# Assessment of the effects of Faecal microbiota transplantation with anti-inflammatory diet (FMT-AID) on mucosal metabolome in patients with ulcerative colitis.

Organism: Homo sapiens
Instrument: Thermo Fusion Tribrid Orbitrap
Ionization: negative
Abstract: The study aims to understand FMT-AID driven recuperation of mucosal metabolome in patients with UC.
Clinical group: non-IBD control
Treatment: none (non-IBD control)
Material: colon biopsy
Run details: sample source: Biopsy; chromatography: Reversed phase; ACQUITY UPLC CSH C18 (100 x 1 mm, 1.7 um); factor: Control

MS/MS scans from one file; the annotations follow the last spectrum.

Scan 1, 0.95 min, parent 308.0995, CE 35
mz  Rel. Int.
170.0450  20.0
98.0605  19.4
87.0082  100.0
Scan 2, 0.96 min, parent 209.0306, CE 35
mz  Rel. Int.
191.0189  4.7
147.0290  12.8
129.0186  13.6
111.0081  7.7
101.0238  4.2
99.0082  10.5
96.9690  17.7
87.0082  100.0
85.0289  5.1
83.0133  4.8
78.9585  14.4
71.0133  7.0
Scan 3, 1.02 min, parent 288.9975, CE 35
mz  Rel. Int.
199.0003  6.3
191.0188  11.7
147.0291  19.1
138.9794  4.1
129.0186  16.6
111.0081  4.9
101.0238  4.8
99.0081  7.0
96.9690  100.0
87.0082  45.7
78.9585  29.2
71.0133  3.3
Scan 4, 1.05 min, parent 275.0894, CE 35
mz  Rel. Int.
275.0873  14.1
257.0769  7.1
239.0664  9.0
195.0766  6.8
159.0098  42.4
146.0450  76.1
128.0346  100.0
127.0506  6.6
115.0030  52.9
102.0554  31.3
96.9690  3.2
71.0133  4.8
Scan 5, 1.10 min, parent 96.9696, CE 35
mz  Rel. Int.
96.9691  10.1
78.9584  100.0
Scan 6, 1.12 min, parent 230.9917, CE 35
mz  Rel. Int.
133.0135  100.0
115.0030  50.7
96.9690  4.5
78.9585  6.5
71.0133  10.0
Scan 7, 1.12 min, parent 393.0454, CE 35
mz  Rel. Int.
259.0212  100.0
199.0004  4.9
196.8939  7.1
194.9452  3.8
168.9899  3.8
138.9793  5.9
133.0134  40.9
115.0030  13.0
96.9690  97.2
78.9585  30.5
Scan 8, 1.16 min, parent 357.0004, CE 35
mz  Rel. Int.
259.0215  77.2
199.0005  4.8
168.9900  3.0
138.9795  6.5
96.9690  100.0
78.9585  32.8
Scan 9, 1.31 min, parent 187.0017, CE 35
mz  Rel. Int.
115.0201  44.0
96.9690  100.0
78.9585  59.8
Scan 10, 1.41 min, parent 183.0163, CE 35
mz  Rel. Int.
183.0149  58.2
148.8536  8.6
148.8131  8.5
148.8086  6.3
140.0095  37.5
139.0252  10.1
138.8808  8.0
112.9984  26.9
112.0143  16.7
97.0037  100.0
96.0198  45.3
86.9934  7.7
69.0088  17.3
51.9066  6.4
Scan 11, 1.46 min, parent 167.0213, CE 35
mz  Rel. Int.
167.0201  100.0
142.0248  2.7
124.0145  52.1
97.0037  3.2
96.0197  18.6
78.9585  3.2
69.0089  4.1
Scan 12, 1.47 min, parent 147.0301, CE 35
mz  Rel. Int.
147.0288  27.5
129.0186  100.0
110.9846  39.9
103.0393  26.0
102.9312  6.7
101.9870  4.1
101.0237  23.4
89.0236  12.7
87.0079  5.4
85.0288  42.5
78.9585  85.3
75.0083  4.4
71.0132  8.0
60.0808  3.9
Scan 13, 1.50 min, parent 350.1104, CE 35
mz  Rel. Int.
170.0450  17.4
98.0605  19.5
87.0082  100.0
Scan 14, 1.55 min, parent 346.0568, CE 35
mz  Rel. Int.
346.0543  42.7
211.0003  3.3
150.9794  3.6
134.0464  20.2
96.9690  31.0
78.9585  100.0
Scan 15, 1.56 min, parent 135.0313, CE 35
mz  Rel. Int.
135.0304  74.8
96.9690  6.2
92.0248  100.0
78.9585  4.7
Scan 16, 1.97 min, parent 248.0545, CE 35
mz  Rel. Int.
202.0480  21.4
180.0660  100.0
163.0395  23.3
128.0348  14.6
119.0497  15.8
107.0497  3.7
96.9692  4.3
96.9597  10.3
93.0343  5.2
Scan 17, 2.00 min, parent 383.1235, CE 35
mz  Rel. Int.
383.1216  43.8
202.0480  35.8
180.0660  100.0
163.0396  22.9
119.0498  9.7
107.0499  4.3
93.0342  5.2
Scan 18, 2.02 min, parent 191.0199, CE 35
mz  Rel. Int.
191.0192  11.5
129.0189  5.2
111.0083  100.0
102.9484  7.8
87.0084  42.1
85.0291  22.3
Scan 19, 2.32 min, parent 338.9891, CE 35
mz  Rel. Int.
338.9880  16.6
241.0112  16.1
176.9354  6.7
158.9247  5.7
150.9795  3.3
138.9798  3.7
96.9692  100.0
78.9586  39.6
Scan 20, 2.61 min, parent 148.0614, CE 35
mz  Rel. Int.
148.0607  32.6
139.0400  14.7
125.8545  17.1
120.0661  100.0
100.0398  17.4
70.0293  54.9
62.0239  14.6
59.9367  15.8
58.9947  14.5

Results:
1 (308.0995): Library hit: N-acetylneuraminate; C11H19NO9; [M-H]-; O=C(C)NC1C(O)CC(O)(C(=O)O)OC1C(O)C(O)CO. The spectrum does not separate it from Aceneuramic acid (CC(=O)NC(C(O)CC(=O)C(=O)O)C(O)C(O)C(O)CO).
Peak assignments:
87.0082 C3H3O3-
98.0605 C5H8NO-
170.0450 C7H8NO4- loss of C4H10O5
2 (209.0306): Ion formula C6H9O8-; adduct and structure open.
Peak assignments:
71.0133 C3H3O2- loss of C3H6O6
83.0133 C4H3O2- loss of C2H6O6
85.0289 C4H5O2- loss of C2H4O6
87.0082 C3H3O3- loss of C3H6O5
99.0082 C4H3O3- loss of C2H6O5
101.0238 C4H5O3- loss of C2H4O5
111.0081 C5H3O3- loss of CH6O5
129.0186 C5H5O4- loss of CH4O4
147.0290 C5H7O5- loss of CH2O3
191.0189 C6H7O7- loss of H2O
3 (288.9975): Likely formula C6H11O11P ([M-H]-, ion C6H10O11P-).
Peak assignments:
78.9585 O3P-
87.0082 C3H3O3-
96.9690 H2O4P- loss of C6H8O7
99.0081 C4H3O3- loss of C2H7O8P
101.0238 C4H5O3- loss of C2H5O8P
111.0081 C5H3O3- loss of CH7O8P
129.0186 C5H5O4- loss of CH5O7P
138.9794 C2H4O5P- loss of C4H6O6
147.0291 C5H7O5- loss of CH3O6P
191.0188 C6H7O7- loss of H3PO4
199.0003 C4H8O7P- loss of C2H2O4
Ranked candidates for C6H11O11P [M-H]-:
O=C(O)C(O)(C(=O)O)C(O)C(O)COP(=O)(O)O (in silico) 8%
2,3,4-trihydroxy-5-phosphonooxyhexanedioic acid, O=C(O)C(O)C(O)C(O)C(OP(=O)(O)O)C(=O)O 7%
2,3,5-trihydroxy-4-phosphonooxyadipic acid, O=C(O)C(O)C(O)C(OP(=O)(O)O)C(O)C(=O)O 5%
O=C(O)C(=O)C(O)C(O)C(O)C(O)OP(=O)(O)O (in silico) 3%
other 77%
4 (275.0894): Ion formula C10H15N2O7-; adduct and structure open. Class: Carboxylic acids and derivatives. Confidence 1.00.
Peak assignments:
71.0133 C3H3O2-
102.0554 C4H8NO2- loss of C6H7NO5
115.0030 C4H3O4- loss of C6H12N2O3
127.0506 C5H7N2O2- loss of C5H8O5
128.0346 C5H6NO3- loss of C5H9NO4
146.0450 C5H8NO4- loss of C5H7NO3
195.0766 C9H11N2O3- loss of CH4O4
239.0664 C10H11N2O5- loss of 2 H2O
257.0769 C10H13N2O6- loss of H2O
275.0873 C10H15N2O7- (precursor)
5 (96.9696): Ion formula H2O4P-; adduct and structure open. Possibly formed in the source.
Peak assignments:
78.9584 O3P- loss of H2O
96.9691 H2O4P- (precursor)
6 (230.9917): Likely formula C4H9O9P ([M-H]-, ion C4H8O9P-).
Peak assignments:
71.0133 C3H3O2- loss of CH5O7P
78.9585 O3P- loss of C4H8O6
96.9690 H2O4P- loss of C4H6O5
115.0030 C4H3O4- loss of H5O5P
133.0135 C4H5O5- loss of H3PO4
7 (393.0454): Ion formula C10H18O14P-; adduct and structure open. Class: Organooxygen compounds. Confidence 0.97.
Peak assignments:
78.9585 O3P-
96.9690 H2O4P-
115.0030 C4H3O4-
133.0134 C4H5O5-
138.9793 C2H4O5P-
199.0004 C4H8O7P- loss of C6H10O7
259.0212 C6H12O9P- loss of C4H6O5
8 (357.0004): Ion formula C6H15O13P2-; adduct and structure open. Confidence 0.99.
Peak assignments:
78.9585 O3P-
96.9690 H2O4P-
138.9795 C2H4O5P-
199.0005 C4H8O7P- loss of C2H7O6P
259.0215 C6H12O9P- loss of H3PO4
9 (187.0017): Likely formula C3H9O7P ([M-H]-, ion C3H8O7P-). Class: Organic phosphoric acids and derivatives. Confidence 0.98.
Peak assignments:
78.9585 O3P- loss of C3H8O4
96.9690 H2O4P- loss of C3H6O3
Ranked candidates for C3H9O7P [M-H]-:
[(2R)-2,3,3-trihydroxypropyl] dihydrogen phosphate, O=P(O)(O)OCC(O)C(O)O 32%
1,2,3-trihydroxypropyl dihydrogen phosphate, O=P(O)(O)OC(O)C(O)CO 11%
2,2,3-trihydroxypropyl dihydrogen phosphate, O=P(O)(O)OCC(O)(O)CO 6%
CC(O)C(O)(O)OP(=O)(O)O (in silico) 3%
other 48%
10 (183.0163): Likely formula C5H4N4O4 ([M-H]-, ion C5H3N4O4-). Confidence 0.99.
Peak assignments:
69.0088 C2HN2O- loss of C3H2N2O3
96.0198 C3H2N3O- loss of C2HNO3
97.0037 C3HN2O2- loss of C2H2N2O2
112.0143 C3H2N3O2- loss of C2HNO2
112.9984 C3HN2O3- loss of C2H2N2O
139.0252 C4H3N4O2- loss of CO2
140.0095 C4H2N3O3- loss of HNCO
183.0149 C5H3N4O4- (precursor)
Ranked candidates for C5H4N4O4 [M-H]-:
5-Hydroxyisourate, O=C1N=C(O)C2(O)NC(O)=NC2=N1 27%
1,3,6,8-Tetraazaspiro[4.4]nonane-2,4,7,9-tetrone, O=C1NC(=O)C2(N1)NC(=O)NC2=O 15%
O=C1NC(=O)C23NC(=O)NC2(N1)O3 7%
1-hydroxy-7,9-dihydro-3H-purine-2,6,8-trione, O=c1[nH]c2[nH]c(=O)n(O)c(=O)c2[nH]1 7%
4-hydroxy-3,9-dihydropurine-2,6,8-trione, O=C1N=C2C(=O)NC(=O)NC2(O)N1 5%
other 39%
11 (167.0213): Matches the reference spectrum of Uric acid. Formula C5H4N4O3, ion [M-H]-, structure O=c1[nH]c(=O)c2[nH]c(=O)[nH]c2[nH]1.
Peak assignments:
69.0089 C2HN2O- loss of C3H2N2O2
96.0197 C3H2N3O- loss of C2HNO2
97.0037 C3HN2O2- loss of C2H2N2O
124.0145 C4H2N3O2- loss of HNCO
167.0201 C5H3N4O3- (precursor)
12 (147.0301): Ion formula C5H7O5-; adduct and structure open. Confidence 0.96.
Peak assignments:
71.0132 C3H3O2- loss of C2H4O3
75.0083 C2H3O3- loss of C3H4O2
85.0288 C4H5O2- loss of CH2O3
87.0079 C3H3O3- loss of C2H4O2
89.0236 C3H5O3- loss of C2H2O2
101.0237 C4H5O3- loss of CH2O2
103.0393 C4H7O3- loss of CO2
129.0186 C5H5O4- loss of H2O
147.0288 C5H7O5- (precursor)
13 (350.1104): Likely formula C13H21NO10 ([M-H]-, ion C13H20NO10-).
Peak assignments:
87.0082 C3H3O3-
98.0605 C5H8NO-
170.0450 C7H8NO4- loss of C6H12O6
Ranked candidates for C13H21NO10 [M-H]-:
N-Acetyl-9-O-acetylneuraminic acid, CC(=O)NC1C(O)CC(O)(C(=O)O)OC1C(O)C(O)COC(C)=O 47%
7-O-Acetyl-N-acetylneuraminic acid, CC(=O)NC1C(O)CC(O)(C(=O)O)OC1C(OC(C)=O)C(O)CO 10%
CC(=O)NC(C(O)CC(=O)C(=O)O)C(O)C(O)C(O)COC(C)=O 5%
CC(=O)NC1C(O)CC(O)(C(=O)O)OC1C(O)C(CO)OC(C)=O 4%
CC(=O)NC1C(OC(C)=O)CC(O)(C(=O)O)OC1C(O)C(O)CO 3%
other 31%
14 (346.0568): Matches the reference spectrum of adenosine 5'-monophosphate. Formula C10H14N5O7P, ion [M-H]-, structure Nc1ncnc2c1ncn2C1OC(COP(=O)(O)O)C(O)C1O. Ambiguous: 3'-AMP (Nc1ncnc2c1ncn2C1OC(CO)C(OP(=O)(O)O)C1O) fits too.
Peak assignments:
78.9585 O3P-
96.9690 H2O4P-
134.0464 C5H4N5-
150.9794 C3H4O5P- loss of C7H9N5O2
211.0003 C5H8O7P- loss of C5H5N5
346.0543 C10H13N5O7P- (precursor)
15 (135.0313): Ion formula C5H3N4O-; adduct and structure open.
Peak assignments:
92.0248 C4H2N3- loss of HNCO
135.0304 C5H3N4O- (precursor)
16 (248.0545): Ion formula C10H11NNaO5-; adduct and structure open. Another ion of the same compound would help confirm this. Confidence 0.97.
Peak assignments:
93.0343 C6H5O- loss of C4H6NNaO4
119.0497 C8H7O- loss of C2H4NNaO4
128.0348 C5H6NO3- loss of C5H5NaO2
163.0395 C9H7O3- loss of CH4NNaO2
180.0660 C9H10NO3- loss of CHNaO2
202.0480 C9H9NNaO3- loss of CH2O2
17 (383.1235): [2M+Na-2H]- of Tyrosine (C9H11NO3); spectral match. NC(Cc1ccc(O)cc1)C(=O)O.
Peak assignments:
93.0342 C6H5O-
119.0498 C8H7O-
163.0396 C9H7O3-
180.0660 C9H10NO3-
202.0480 C9H9NNaO3- loss of C9H11NO3
383.1216 C18H20N2NaO6- (precursor)
18 (191.0199): Neutral formula C6H8O7 ([M-H]-); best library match Citric acid, SMILES C(=O)(O)CC(O)(CC(=O)O)C(=O)O.
Peak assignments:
85.0291 C4H5O2- loss of C2H2O5
87.0084 C3H3O3- loss of C3H4O4
111.0083 C5H3O3- loss of CH4O4
129.0189 C5H5O4- loss of CH2O3
191.0192 C6H7O7- (precursor)
19 (338.9891): Likely formula C6H14O12P2 ([M-H]-, ion C6H13O12P2-). Class: Organooxygen compounds.
Peak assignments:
78.9586 O3P-
96.9692 H2O4P-
241.0112 C6H10O8P- loss of H3PO4
338.9880 C6H13O12P2- (precursor)
Ranked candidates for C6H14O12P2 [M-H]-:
Fosfructose, O=P(O)(O)OCC1OC(O)(COP(=O)(O)O)C(O)C1O 30%
1,6-di-O-phosphono-fructose, O=C(COP(=O)(O)O)C(O)C(O)C(O)COP(=O)(O)O 14%
Fructose 2,6-bisphosphate, O=P(O)(O)OCC1OC(CO)(OP(=O)(O)O)C(O)C1O 13%
other 43%
20 (148.0614): Likely formula C5H11NO4 ([M-H]-, ion C5H10NO4-). Class: Carboxylic acids and derivatives.
Peak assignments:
62.0239 CH4NO2- loss of C4H6O2
70.0293 C3H4NO- loss of C2H6O3
100.0398 C4H6NO2- loss of CH4O2
120.0661 C4H10NO3- loss of CO
148.0607 C5H10NO4- (precursor)
Ranked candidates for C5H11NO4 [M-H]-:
N-[1,3-dihydroxy-2-(hydroxymethyl)propan-2-yl]formamide, O=CNC(CO)(CO)CO 29%
N-(2,3,4-trihydroxybutyl)formamide, O=CNCC(O)C(O)CO 6%
other 65%
